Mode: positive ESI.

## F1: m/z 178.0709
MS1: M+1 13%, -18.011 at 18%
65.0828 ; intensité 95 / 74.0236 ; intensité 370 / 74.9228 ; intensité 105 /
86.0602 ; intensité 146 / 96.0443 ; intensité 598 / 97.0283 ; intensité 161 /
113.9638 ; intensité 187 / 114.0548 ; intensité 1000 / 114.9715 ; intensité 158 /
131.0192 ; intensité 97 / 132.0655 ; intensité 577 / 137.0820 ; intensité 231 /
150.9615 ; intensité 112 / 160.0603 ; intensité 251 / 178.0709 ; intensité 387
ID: Ion formula C6H12NO5+; adduct and structure open. Likely class: Carboxylic acids and derivatives. Observed at 2.0 min. CE 25.
Peaks: 74.0236 C2H4NO2+; 86.0602 C4H8NO+ loss of C2H4O4; 96.0443 C5H6NO+ loss of CH6O4; 97.0283 C5H5O2+ loss of CH7NO3; 114.0548 C5H8NO2+ loss of CH2O2 + H2O; 132.0655 C5H10NO3+ loss of CH2O2; 160.0603 C6H10NO4+ loss of H2O; 178.0709 C6H12NO5+ precursor

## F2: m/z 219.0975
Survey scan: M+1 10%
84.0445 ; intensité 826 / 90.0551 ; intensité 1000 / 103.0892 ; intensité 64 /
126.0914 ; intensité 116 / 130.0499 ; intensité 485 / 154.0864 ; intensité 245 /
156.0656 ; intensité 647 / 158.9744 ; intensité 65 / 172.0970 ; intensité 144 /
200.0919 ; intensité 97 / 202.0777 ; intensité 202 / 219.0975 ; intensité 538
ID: Likely formula C8H14N2O5 ([M+H]+, ion C8H15N2O5+). Likely class: Carboxylic acids and derivatives. Observed at 2.2 min. CE 25.
Peaks: 84.0445 C4H6NO+; 90.0551 C3H8NO2+; 126.0914 C7H12NO+ loss of CH3NO4; 130.0499 C5H8NO3+ loss of C3H7NO2; 156.0656 C7H10NO3+ loss of CH5NO2; 219.0975 C8H15N2O5+ precursor
Candidates for C8H14N2O5 [M+H]+, with the chance of each: CC(NC(=O)CCC(N)C(=O)O)C(=O)O: 0.12; none of these: 0.88

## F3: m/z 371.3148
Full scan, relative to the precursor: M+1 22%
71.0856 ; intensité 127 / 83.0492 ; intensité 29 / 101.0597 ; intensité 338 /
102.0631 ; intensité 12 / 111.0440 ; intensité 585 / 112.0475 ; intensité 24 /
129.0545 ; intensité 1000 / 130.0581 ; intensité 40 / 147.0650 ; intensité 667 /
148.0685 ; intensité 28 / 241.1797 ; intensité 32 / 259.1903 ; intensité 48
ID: [M+H]+ of Di(2-ethylhexyl) adipate (C22H42O4); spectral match. CCCCC(CC)COC(=O)CCCCC(=O)OCC(CC)CCCC. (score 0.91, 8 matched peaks). Observed at 2.3 min. CE 25.
Peaks: 71.0856 C5H11+; 83.0492 C5H7O+; 101.0597 C5H9O2+; 111.0440 C6H7O2+; 129.0545 C6H9O3+; 147.0650 C6H11O4+; 241.1797 C14H25O3+ (*C(=O)CCCCC(=O)OCC(CC)CCCC); 259.1903 C14H27O4+ (*OC(=O)CCCCC(=O)OCC(CC)CCCC)

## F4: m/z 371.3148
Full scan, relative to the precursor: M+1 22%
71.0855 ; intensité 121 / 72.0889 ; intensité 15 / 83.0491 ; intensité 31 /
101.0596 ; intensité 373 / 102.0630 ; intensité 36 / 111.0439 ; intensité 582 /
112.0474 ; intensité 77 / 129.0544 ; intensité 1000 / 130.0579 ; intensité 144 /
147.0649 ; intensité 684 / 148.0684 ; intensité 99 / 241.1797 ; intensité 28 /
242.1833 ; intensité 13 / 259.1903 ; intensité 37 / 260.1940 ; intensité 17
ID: [M+H]+ of Di(2-ethylhexyl) adipate (C22H42O4); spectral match. CCCCC(CC)COC(=O)CCCCC(=O)OCC(CC)CCCC. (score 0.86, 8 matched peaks). Observed at 2.3 min. CE 25.
Peaks: 71.0855 C5H11+; 83.0491 C5H7O+; 101.0596 C5H9O2+; 111.0439 C6H7O2+; 129.0544 C6H9O3+; 147.0649 C6H11O4+; 241.1797 C14H25O3+ (*C(=O)CCCCC(=O)OCC(CC)CCCC); 259.1903 C14H27O4+ (*OC(=O)CCCCC(=O)OCC(CC)CCCC)

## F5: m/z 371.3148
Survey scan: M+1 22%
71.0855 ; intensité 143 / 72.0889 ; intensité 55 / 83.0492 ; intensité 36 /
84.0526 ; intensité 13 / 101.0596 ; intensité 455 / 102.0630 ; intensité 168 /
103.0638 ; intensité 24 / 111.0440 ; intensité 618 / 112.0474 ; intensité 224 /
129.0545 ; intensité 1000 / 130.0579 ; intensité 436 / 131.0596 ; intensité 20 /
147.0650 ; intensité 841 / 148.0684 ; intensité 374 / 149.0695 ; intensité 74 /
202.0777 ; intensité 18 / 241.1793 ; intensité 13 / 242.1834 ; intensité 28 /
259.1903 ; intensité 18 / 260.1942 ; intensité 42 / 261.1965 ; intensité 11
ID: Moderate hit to Di(2-ethylhexyl) adipate, CCCCC(CC)COC(=O)CCCCC(=O)OCC(CC)CCCC; C22H42O4 as [M+H]+. The formula is firmer than the structure. Class: Fatty Acyls. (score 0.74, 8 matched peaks). Observed at 2.3 min. CE 25.
Peaks: 71.0855 C5H11+; 83.0492 C5H7O+; 101.0596 C5H9O2+; 111.0440 C6H7O2+; 129.0545 C6H9O3+; 147.0650 C6H11O4+; 241.1793 C14H25O3+; 259.1903 C14H27O4+

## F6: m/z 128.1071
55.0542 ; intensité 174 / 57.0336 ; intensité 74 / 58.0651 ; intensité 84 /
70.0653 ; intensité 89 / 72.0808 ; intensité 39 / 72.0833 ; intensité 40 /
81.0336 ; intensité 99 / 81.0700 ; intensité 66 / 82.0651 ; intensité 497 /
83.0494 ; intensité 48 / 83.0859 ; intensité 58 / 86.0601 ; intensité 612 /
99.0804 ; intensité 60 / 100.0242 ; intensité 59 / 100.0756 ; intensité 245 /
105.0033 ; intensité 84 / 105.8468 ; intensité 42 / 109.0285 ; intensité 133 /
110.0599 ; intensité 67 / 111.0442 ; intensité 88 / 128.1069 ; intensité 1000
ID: Ion formula C7H14NO+; adduct and structure open. Observed at 2.3 min. CE 25.
Peaks: 55.0542 C4H7+ loss of C3H7NO; 57.0336 C3H5O+ loss of C4H9N; 58.0651 C3H8N+ loss of C4H6O; 70.0653 C4H8N+ loss of C3H6O; 72.0808 C4H10N+ loss of C3H4O; 81.0700 C6H9+ loss of CH5NO; 82.0651 C5H8N+ loss of C2H6O; 83.0494 C5H7O+ loss of C2H7N; 83.0859 C6H11+ loss of CH3NO; 86.0601 C4H8NO+ loss of C3H6; 99.0804 C6H11O+ loss of CH3N; 100.0756 C5H10NO+ loss of C2H4; 128.1069 C7H14NO+ precursor
Candidates for C7H15NO2 [M+H-H2O]+, with the chance of each: 2-Aminoheptanoic acid, CCCCCC(N)C(=O)O: 0.07; 2-amino-4-methylhexanoic acid, CCC(C)CC(N)C(=O)O: 0.03; none of these: 0.90

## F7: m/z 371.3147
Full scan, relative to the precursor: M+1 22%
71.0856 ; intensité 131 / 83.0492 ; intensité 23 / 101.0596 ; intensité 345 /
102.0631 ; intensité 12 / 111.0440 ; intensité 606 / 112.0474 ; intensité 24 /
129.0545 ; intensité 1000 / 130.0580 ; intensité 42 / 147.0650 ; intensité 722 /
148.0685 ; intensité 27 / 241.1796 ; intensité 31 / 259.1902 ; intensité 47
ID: Level 2: Di(2-ethylhexyl) adipate | C22H42O4 | [M+H]+ | C(CCC(=O)OCC(CC)CCCC)CC(=O)OCC(CC)CCCC. Class: Lipids and lipid-like molecules > Fatty Acyls. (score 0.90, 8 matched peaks). Observed at 2.4 min. CE 25.
Peaks: 71.0856 C5H11+; 83.0492 C5H7O+; 101.0596 C5H9O2+; 111.0440 C6H7O2+; 129.0545 C6H9O3+; 147.0650 C6H11O4+; 241.1796 C14H25O3+ (*C(=O)CCCCC(=O)OCC(CC)CCCC); 259.1902 C14H27O4+ (*OC(=O)CCCCC(=O)OCC(CC)CCCC)

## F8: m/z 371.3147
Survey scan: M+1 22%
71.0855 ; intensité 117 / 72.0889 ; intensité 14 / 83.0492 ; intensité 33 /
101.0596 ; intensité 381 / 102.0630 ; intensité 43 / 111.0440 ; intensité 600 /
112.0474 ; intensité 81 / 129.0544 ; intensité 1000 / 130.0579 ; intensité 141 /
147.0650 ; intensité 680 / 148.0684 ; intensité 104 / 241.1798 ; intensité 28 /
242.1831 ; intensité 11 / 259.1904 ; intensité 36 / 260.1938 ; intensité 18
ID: Neutral formula C22H42O4 ([M+H]+); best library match Di(2-ethylhexyl) adipate, SMILES CCCCC(CC)COC(=O)CCCCC(=O)OCC(CC)CCCC. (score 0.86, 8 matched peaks). Observed at 2.4 min. CE 25.
Peaks: 71.0855 C5H11+; 83.0492 C5H7O+; 101.0596 C5H9O2+; 111.0440 C6H7O2+; 129.0544 C6H9O3+; 147.0650 C6H11O4+; 241.1798 C14H25O3+ (*C(=O)CCCCC(=O)OCC(CC)CCCC); 259.1904 C14H27O4+ (*OC(=O)CCCCC(=O)OCC(CC)CCCC)

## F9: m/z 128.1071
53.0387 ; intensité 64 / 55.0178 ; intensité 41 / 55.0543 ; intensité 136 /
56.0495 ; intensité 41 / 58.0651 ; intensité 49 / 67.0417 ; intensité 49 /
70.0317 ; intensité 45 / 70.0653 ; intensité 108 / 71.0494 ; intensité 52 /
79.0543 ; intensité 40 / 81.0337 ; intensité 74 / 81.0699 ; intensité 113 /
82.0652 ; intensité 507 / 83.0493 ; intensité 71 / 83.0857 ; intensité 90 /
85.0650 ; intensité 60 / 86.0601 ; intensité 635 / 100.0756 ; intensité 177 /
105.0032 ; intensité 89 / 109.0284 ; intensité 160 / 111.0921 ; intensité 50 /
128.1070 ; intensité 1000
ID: Ion formula C7H14NO+; adduct and structure open. Observed at 2.4 min. CE 25.
Peaks: 53.0387 C4H5+ loss of C3H9NO; 55.0178 C3H3O+ loss of C4H11N; 55.0543 C4H7+ loss of C3H7NO; 56.0495 C3H6N+ loss of C4H8O; 58.0651 C3H8N+ loss of C4H6O; 70.0653 C4H8N+ loss of C3H6O; 71.0494 C4H7O+ loss of C3H7N; 79.0543 C6H7+ loss of CH7NO; 81.0699 C6H9+ loss of CH5NO; 82.0652 C5H8N+ loss of C2H6O; 83.0493 C5H7O+ loss of C2H7N; 83.0857 C6H11+ loss of CH3NO; 85.0650 C5H9O+ loss of C2H5N; 86.0601 C4H8NO+ loss of C3H6; 100.0756 C5H10NO+ loss of C2H4; 128.1070 C7H14NO+ precursor

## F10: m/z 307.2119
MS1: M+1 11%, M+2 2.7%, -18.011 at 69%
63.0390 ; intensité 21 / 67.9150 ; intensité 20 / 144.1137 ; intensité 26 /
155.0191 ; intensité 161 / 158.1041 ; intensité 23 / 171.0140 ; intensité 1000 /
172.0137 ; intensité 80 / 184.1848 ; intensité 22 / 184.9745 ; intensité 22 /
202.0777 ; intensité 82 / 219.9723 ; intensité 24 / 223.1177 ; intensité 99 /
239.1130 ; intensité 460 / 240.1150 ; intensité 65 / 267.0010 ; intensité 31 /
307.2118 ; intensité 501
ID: Unassigned. Observed at 2.4 min. CE 25.

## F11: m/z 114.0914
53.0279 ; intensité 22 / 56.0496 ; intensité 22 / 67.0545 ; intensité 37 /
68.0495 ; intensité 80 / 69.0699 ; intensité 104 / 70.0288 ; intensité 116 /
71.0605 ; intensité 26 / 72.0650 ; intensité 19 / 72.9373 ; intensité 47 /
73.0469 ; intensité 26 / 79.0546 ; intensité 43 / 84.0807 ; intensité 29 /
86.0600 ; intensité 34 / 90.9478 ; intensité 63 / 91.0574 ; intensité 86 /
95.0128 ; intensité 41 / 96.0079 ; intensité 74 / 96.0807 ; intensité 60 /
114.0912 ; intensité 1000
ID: Ion formula C6H12NO+; adduct and structure open. Observed at 2.5 min. CE 25.
Peaks: 56.0496 C3H6N+ loss of C3H6O; 67.0545 C5H7+ loss of CH5NO; 68.0495 C4H6N+ loss of C2H6O; 69.0699 C5H9+ loss of CH3NO; 70.0288 C3H4NO+ loss of C3H8; 79.0546 C6H7+ loss of H2O + NH3; 84.0807 C5H10N+ loss of CH2O; 86.0600 C4H8NO+ loss of C2H4; 96.0807 C6H10N+ loss of H2O; 114.0912 C6H12NO+ precursor

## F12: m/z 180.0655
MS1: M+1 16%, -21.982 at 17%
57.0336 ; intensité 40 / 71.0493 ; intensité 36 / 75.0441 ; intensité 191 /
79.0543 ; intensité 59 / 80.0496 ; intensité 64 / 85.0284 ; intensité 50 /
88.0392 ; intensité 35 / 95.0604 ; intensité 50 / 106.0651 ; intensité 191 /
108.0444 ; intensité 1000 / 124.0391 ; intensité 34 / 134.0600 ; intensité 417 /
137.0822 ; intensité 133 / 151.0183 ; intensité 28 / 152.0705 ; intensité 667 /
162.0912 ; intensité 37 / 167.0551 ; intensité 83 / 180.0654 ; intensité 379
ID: Ion formula C9H10NO3+; adduct and structure open. Observed at 2.5 min. CE 25.
Peaks: 75.0441 C3H7O2+; 79.0543 C6H7+; 80.0496 C5H6N+; 85.0284 C4H5O2+ loss of C5H5NO; 106.0651 C7H8N+ loss of C2H2O3; 108.0444 C6H6NO+ loss of C3H4O2; 134.0600 C8H8NO+ loss of CH2O2; 152.0705 C8H10NO2+ loss of CO; 180.0654 C9H10NO3+ precursor
Candidates, with the chance of each: 2-[2-formyl-5-(hydroxymethyl)pyrrol-1-yl]propanoic acid, CC(C(=O)O)n1c(C=O)ccc1CO as [M+H-H2O]+ (in silico): 0.13; CC1C(=O)OCc2ccc(C=O)n21 as [M+H]+: 0.11; none of these: 0.76

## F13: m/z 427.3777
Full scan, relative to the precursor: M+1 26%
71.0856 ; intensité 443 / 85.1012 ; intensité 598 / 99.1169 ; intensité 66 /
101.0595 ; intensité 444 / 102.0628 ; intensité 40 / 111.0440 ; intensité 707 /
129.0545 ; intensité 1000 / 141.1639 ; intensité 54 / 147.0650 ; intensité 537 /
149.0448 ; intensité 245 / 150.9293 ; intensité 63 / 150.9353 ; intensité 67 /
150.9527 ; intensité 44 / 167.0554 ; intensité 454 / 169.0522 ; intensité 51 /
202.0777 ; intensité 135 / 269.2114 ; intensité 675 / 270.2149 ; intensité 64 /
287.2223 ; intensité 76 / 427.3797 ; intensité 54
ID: Likely formula C26H50O4 ([M+H]+, ion C26H51O4+). Likely class: Fatty Acyls. Observed at 2.5 min. CE 25.
Peaks: 71.0856 C5H11+; 85.1012 C6H13+; 99.1169 C7H15+; 101.0595 C5H9O2+; 111.0440 C6H7O2+; 129.0545 C6H9O3+; 141.1639 C10H21+; 147.0650 C6H11O4+; 269.2114 C16H29O3+; 287.2223 C16H31O4+; 427.3797 C26H51O4+ precursor
Candidates for C26H50O4 [M+H]+, with the chance of each: bis(8-methylnonyl) hexanedioate, CC(C)CCCCCCCOC(=O)CCCCC(=O)OCCCCCCCC(C)C: 0.21; didecyl hexanedioate, CCCCCCCCCCOC(=O)CCCCC(=O)OCCCCCCCCCC: 0.05; CC(C)CCCC(C)CCOC(=O)CCCCC(=O)OCCC(C)CCCC(C)C (in silico): 0.04; bis(5-methyl-2-propan-2-ylhexyl) hexanedioate, CC(C)CCC(COC(=O)CCCCC(=O)OCC(CCC(C)C)C(C)C)C(C)C: 0.04; bis(2-ethyloctyl) hexanedioate, CCCCCCC(CC)COC(=O)CCCCC(=O)OCC(CC)CCCCCC: 0.04; none of these: 0.62

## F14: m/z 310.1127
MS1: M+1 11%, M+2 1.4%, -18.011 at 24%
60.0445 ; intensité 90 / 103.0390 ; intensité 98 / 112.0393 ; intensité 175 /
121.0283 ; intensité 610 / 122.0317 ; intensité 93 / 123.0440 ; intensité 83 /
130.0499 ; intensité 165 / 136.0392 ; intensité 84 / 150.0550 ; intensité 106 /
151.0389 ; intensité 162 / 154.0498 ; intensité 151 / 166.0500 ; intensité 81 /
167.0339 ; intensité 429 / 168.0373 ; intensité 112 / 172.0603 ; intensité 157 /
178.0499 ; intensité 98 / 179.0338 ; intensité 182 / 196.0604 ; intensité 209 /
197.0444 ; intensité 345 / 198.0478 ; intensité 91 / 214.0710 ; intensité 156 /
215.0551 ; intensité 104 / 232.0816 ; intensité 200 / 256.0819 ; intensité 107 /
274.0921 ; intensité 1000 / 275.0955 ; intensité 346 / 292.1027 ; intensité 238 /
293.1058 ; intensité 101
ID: [M+H]+, C11H19NO9, CC(O)=NC1C(O)CC(O)(C(=O)O)OC1C(O)C(O)CO, N-acetylneuraminate [level 2] The spectrum does not separate it from Aceneuramic acid (CC(=O)NC(C(O)CC(=O)C(=O)O)C(O)C(O)C(O)CO). Observed at 2.5 min. CE 25.
Peaks: 60.0445 C2H6NO+; 103.0390 C4H7O3+; 112.0393 C5H6NO2+; 121.0283 C7H5O2+; 123.0440 C7H7O2+; 130.0499 C5H8NO3+; 136.0392 C7H6NO2+; 150.0550 C8H8NO2+; 151.0389 C8H7O3+; 154.0498 C7H8NO3+; 166.0500 C8H8NO3+; 167.0339 C8H7O4+; 172.0603 C7H10NO4+; 178.0499 C9H8NO3+; 179.0338 C9H7O4+; 196.0604 C9H10NO4+; 197.0444 C9H9O5+; 214.0710 C9H12NO5+ loss of C2H8O4; 215.0551 C9H11O6+ loss of C2H9NO3; 232.0816 C9H14NO6+ loss of C2H6O3; 256.0819 C11H14NO6+ loss of 3 H2O; 274.0921 C11H16NO7+ loss of 2 H2O; 292.1027 C11H18NO8+ loss of H2O

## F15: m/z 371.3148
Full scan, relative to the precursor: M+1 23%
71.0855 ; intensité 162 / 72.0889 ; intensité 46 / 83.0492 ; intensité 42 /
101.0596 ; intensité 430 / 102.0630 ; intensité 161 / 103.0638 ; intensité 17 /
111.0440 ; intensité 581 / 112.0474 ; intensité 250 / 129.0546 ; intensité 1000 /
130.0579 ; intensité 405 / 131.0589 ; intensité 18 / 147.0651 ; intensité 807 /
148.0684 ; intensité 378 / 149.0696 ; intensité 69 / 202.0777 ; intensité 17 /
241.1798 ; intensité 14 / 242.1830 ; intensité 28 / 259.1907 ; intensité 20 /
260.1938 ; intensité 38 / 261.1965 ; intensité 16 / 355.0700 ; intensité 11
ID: [M+H]+ of C22H42O4. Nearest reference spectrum Di(2-ethylhexyl) adipate, CCCCC(CC)COC(=O)CCCCC(=O)OCC(CC)CCCC; the fit is partial, so an isomer is as likely. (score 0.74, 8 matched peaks). Observed at 2.5 min. CE 25.
Peaks: 71.0855 C5H11+; 83.0492 C5H7O+; 101.0596 C5H9O2+; 111.0440 C6H7O2+; 129.0546 C6H9O3+; 147.0651 C6H11O4+; 241.1798 C14H25O3+; 259.1907 C14H27O4+

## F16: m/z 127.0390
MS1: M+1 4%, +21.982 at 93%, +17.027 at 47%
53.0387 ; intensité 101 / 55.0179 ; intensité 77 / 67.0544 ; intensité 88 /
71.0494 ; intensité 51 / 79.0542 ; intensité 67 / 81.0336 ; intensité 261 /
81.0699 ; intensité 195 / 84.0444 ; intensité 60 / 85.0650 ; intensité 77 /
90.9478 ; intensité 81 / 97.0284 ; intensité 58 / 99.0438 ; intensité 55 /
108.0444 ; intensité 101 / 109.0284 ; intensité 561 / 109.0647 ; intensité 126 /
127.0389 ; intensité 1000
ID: Ion formula C6H7O3+; adduct and structure open. Observed at 2.6 min. CE 25.
Peaks: 53.0387 C4H5+ loss of C2H2O3; 55.0179 C3H3O+ loss of C3H4O2; 71.0494 C4H7O+ loss of C2O2; 81.0336 C5H5O+ loss of CH2O2; 97.0284 C5H5O2+ loss of CH2O; 99.0438 C5H7O2+ loss of CO; 109.0284 C6H5O2+ loss of H2O; 127.0389 C6H7O3+ precursor

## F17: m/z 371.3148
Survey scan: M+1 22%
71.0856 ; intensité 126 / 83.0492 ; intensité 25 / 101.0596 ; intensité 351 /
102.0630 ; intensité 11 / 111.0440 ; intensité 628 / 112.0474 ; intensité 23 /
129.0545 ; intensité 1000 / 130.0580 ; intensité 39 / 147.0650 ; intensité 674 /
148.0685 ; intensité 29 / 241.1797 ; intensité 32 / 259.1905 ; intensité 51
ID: [M+H]+, C22H42O4, CCCCC(CC)COC(=O)CCCCC(=O)OCC(CC)CCCC, Di(2-ethylhexyl) adipate [level 2] Isomers are not excluded. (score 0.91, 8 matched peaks). Observed at 2.6 min. CE 25.
Peaks: 71.0856 C5H11+; 83.0492 C5H7O+; 101.0596 C5H9O2+; 111.0440 C6H7O2+; 129.0545 C6H9O3+; 147.0650 C6H11O4+; 241.1797 C14H25O3+ (*C(=O)CCCCC(=O)OCC(CC)CCCC); 259.1905 C14H27O4+ (*OC(=O)CCCCC(=O)OCC(CC)CCCC)

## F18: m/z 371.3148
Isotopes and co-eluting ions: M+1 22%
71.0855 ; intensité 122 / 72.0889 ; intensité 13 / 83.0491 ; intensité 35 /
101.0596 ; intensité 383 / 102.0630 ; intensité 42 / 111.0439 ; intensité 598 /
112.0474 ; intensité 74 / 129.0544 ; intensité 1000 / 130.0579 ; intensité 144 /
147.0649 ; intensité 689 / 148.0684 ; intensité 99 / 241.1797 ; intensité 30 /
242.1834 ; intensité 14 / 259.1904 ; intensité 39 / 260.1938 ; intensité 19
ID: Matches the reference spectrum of Di(2-ethylhexyl) adipate. Formula C22H42O4, ion [M+H]+, structure CCCCC(CC)COC(=O)CCCCC(=O)OCC(CC)CCCC. (Lipids and lipid-like molecules / Fatty Acyls). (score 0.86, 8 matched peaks). Observed at 2.6 min. CE 25.
Peaks: 71.0855 C5H11+; 83.0491 C5H7O+; 101.0596 C5H9O2+; 111.0439 C6H7O2+; 129.0544 C6H9O3+; 147.0649 C6H11O4+; 241.1797 C14H25O3+ (*C(=O)CCCCC(=O)OCC(CC)CCCC); 259.1904 C14H27O4+ (*OC(=O)CCCCC(=O)OCC(CC)CCCC)

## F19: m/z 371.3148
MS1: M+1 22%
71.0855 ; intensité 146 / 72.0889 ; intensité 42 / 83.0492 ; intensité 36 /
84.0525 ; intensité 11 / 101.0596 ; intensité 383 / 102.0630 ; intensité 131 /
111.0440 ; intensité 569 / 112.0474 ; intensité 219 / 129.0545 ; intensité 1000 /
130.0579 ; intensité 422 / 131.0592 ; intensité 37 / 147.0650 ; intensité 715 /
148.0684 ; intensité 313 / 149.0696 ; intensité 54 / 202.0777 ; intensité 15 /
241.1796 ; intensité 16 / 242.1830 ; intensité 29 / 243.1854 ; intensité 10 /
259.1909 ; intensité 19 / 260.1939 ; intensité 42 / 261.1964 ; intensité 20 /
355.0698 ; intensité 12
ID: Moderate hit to Di(2-ethylhexyl) adipate, CCCCC(CC)COC(=O)CCCCC(=O)OCC(CC)CCCC; C22H42O4 as [M+H]+. The formula is firmer than the structure. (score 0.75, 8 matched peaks). Observed at 2.6 min. CE 25.
Peaks: 71.0855 C5H11+; 83.0492 C5H7O+; 101.0596 C5H9O2+; 111.0440 C6H7O2+; 129.0545 C6H9O3+; 147.0650 C6H11O4+; 241.1796 C14H25O3+; 259.1909 C14H27O4+

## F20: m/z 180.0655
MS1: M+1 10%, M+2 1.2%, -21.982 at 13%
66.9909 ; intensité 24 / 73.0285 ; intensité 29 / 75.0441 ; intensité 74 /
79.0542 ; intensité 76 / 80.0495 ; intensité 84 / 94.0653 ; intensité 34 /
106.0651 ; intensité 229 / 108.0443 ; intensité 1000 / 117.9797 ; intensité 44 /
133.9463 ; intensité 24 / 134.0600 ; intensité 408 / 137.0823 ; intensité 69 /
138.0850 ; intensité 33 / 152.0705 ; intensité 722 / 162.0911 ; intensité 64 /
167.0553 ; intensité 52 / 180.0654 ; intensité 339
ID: Ion formula C9H10NO3+; adduct and structure open. Observed at 2.6 min. CE 25.
Peaks: 75.0441 C3H7O2+; 79.0542 C6H7+; 80.0495 C5H6N+; 106.0651 C7H8N+ loss of C2H2O3; 108.0443 C6H6NO+ loss of C3H4O2; 134.0600 C8H8NO+ loss of CH2O2; 152.0705 C8H10NO2+ loss of CO; 180.0654 C9H10NO3+ precursor
Candidates, with the chance of each: 2-[2-formyl-5-(hydroxymethyl)pyrrol-1-yl]propanoic acid, CC(C(=O)O)n1c(C=O)ccc1CO as [M+H-H2O]+ (in silico): 0.13; CC1C(=O)OCc2ccc(C=O)n21 as [M+H]+: 0.11; none of these: 0.76

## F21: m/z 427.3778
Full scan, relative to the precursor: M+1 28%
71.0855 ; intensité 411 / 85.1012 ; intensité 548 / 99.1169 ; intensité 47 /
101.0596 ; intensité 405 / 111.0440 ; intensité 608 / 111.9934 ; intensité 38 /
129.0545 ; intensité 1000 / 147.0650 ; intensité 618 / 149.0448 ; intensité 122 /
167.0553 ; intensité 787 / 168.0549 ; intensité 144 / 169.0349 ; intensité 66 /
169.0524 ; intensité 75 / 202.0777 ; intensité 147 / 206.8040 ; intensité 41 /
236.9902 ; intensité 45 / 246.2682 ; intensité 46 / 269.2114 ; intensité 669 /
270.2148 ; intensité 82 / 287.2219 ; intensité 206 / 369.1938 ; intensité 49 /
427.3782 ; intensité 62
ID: Likely formula C26H50O4 ([M+H]+, ion C26H51O4+). Likely class: Fatty Acyls. Observed at 2.6 min. CE 25.
Peaks: 71.0855 C5H11+; 85.1012 C6H13+; 99.1169 C7H15+; 101.0596 C5H9O2+; 111.0440 C6H7O2+; 129.0545 C6H9O3+; 147.0650 C6H11O4+; 269.2114 C16H29O3+; 287.2219 C16H31O4+; 427.3782 C26H51O4+ precursor
Candidates for C26H50O4 [M+H]+, with the chance of each: bis(8-methylnonyl) hexanedioate, CC(C)CCCCCCCOC(=O)CCCCC(=O)OCCCCCCCC(C)C: 0.21; didecyl hexanedioate, CCCCCCCCCCOC(=O)CCCCC(=O)OCCCCCCCCCC: 0.05; CC(C)CCCC(C)CCOC(=O)CCCCC(=O)OCCC(C)CCCC(C)C (in silico): 0.04; bis(5-methyl-2-propan-2-ylhexyl) hexanedioate, CC(C)CCC(COC(=O)CCCCC(=O)OCC(CCC(C)C)C(C)C)C(C)C: 0.04; bis(2-ethyloctyl) hexanedioate, CCCCCCC(CC)COC(=O)CCCCC(=O)OCC(CC)CCCCCC: 0.04; none of these: 0.62

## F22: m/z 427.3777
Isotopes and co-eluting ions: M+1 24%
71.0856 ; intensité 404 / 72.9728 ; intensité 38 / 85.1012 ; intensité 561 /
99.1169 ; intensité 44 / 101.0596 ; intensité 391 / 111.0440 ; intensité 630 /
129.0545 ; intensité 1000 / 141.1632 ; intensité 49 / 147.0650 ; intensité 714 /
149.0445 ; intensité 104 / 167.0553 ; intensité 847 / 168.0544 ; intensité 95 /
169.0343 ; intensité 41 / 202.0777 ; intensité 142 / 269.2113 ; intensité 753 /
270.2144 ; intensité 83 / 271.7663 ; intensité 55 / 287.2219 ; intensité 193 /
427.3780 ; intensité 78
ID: Likely formula C26H50O4 ([M+H]+, ion C26H51O4+). Likely class: Fatty Acyls. Observed at 2.8 min. CE 25.
Peaks: 71.0856 C5H11+; 85.1012 C6H13+; 99.1169 C7H15+; 101.0596 C5H9O2+; 111.0440 C6H7O2+; 129.0545 C6H9O3+; 141.1632 C10H21+; 147.0650 C6H11O4+; 269.2113 C16H29O3+; 287.2219 C16H31O4+; 427.3780 C26H51O4+ precursor
Candidates for C26H50O4 [M+H]+, with the chance of each: bis(8-methylnonyl) hexanedioate, CC(C)CCCCCCCOC(=O)CCCCC(=O)OCCCCCCCC(C)C: 0.21; didecyl hexanedioate, CCCCCCCCCCOC(=O)CCCCC(=O)OCCCCCCCCCC: 0.05; CC(C)CCCC(C)CCOC(=O)CCCCC(=O)OCCC(C)CCCC(C)C (in silico): 0.04; bis(5-methyl-2-propan-2-ylhexyl) hexanedioate, CC(C)CCC(COC(=O)CCCCC(=O)OCC(CCC(C)C)C(C)C)C(C)C: 0.04; bis(2-ethyloctyl) hexanedioate, CCCCCCC(CC)COC(=O)CCCCC(=O)OCC(CC)CCCCCC: 0.04; none of these: 0.62

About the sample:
Organism: Homo sapiens
Acquired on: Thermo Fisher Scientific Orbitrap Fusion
Sample metadata: material: infant stool; clinical group: maternal vitamin D sufficient (25-D >45 ng/mL); extract: methanol; chromatography: Reversed phase; Phenomenex Luna C18 (100 mm x 1 mm, 3-micron, 100 angstrom Pore); vitamin d status: High
Study: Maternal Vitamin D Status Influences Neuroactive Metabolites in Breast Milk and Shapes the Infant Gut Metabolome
